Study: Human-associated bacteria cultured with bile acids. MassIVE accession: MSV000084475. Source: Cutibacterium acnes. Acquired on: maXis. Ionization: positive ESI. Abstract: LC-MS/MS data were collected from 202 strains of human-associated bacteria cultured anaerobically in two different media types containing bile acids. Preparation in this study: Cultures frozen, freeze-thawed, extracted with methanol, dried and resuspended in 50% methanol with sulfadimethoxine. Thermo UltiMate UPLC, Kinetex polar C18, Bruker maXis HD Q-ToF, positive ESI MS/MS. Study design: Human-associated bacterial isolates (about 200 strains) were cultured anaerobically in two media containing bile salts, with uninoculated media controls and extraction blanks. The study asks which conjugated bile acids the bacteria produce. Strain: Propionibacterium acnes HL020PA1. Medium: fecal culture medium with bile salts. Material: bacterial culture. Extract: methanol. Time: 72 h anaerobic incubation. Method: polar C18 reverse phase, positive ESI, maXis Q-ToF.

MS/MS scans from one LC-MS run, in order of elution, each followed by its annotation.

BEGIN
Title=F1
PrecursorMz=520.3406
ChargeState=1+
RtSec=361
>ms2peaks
184.0729(100.0) [C5H15NO4P+]
104.1060(37.6) [C5H14NO+]
86.0957(15.8) [C5H12N+]
124.9990(12.9) [C2H6O4P+]
431.2426(12.4) [C21H38NO6P+•]
185.0728(9.2)
520.3376(7.9) [C26H51NO7P+ precursor]
450.2583(7.0) [C21H41NO7P+ (loss of C5H10)]
449.2604(7.0)
467.2658(5.9)
432.2559(5.3)
437.2747(3.4)
338.2732(3.4)
477.2595(3.2)
END
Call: Lipid: LPC 18:2 (C26H50NO7P, [M+H]+). The chain is known only by its carbons and double bonds.

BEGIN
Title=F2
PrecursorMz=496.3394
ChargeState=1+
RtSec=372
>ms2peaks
184.0728(100.0) [C5H15NO4P+]
104.1067(28.0) [C5H14NO+]
124.9995(11.7) [C2H6O4P+]
496.3452(10.2)
90.9761(9.0)
86.0959(8.8) [C5H12N+]
185.0773(8.4)
478.3283(7.1) [C24H49NO6P+ (loss of H2O)]
313.2697(6.3)
128.9546(5.5)
437.2551(5.4)
240.1017(4.8)
340.8704(4.1)
361.1640(3.8)
END
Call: [M+H]+ of LPC 16:0, C24H50NO7P (rule-based lipid annotation). Branching and the place of the chain on the backbone are not determined.

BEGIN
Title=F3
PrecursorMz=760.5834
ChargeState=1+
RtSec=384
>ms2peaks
184.0732(100.0) [C5H15NO4P+]
185.0735(9.2)
758.5612(7.7)
760.5781(7.2) [C42H83NO8P+ precursor]
573.4784(6.3)
431.9141(5.9)
226.9460(5.6)
756.5408(5.5)
86.0956(5.2) [C5H12N+]
336.9195(4.0)
364.8968(4.0)
423.1716(3.9)
495.2279(3.8)
626.9872(3.8)
END
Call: phosphatidylcholine; PC 34:1; C42H82NO8P; [M+H]+.

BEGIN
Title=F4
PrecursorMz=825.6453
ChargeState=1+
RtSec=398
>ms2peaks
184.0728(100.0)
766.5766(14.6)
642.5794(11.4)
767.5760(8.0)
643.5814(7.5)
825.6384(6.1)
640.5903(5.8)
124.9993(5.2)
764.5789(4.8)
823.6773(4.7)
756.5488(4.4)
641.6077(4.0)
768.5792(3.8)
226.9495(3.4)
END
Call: Composition C45H91N2NaO7P+; not identified further. Estimated probability 0.92.

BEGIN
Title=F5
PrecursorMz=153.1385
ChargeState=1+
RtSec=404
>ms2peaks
153.1383(100.0) [C9H17N2+ precursor]
96.0806(14.9) [C6H10N+ (loss of C3H7N)]
125.1077(10.7) [C7H13N2+ (loss of C2H4)]
98.0863(6.6)
82.0637(3.4)
123.0912(3.2) [C7H11N2+ (loss of C2H6)]
111.0946(3.1)
151.0808(2.3)
END
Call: Composition C9H17N2+; not identified further. Likely class: Azepanes. Estimated probability 1.00.

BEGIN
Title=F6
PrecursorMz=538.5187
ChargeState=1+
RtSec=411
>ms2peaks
264.2687(100.0) [C18H34N+]
265.2716(18.0)
282.2798(15.1)
252.2681(11.5) [C17H34N+]
200.9504(8.2)
256.2618(5.1) [C16H34NO+]
END
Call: Cer 18:1;O2/16:0, C34H67NO3, [M+H]+; ceramide by its class-specific fragments. Double-bond positions are not determined.

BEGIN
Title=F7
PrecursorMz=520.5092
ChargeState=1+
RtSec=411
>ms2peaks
264.2674(100.0) [C18H34N+]
252.2688(18.9) [C17H34N+]
265.2752(12.0)
282.2838(10.4)
253.2737(4.8)
135.1154(3.6)
283.2754(3.5)
256.2642(3.3)
END
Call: Level 3: Cer 18:1;O2/16:0 | C34H67NO3 | [M+H-H2O]+.
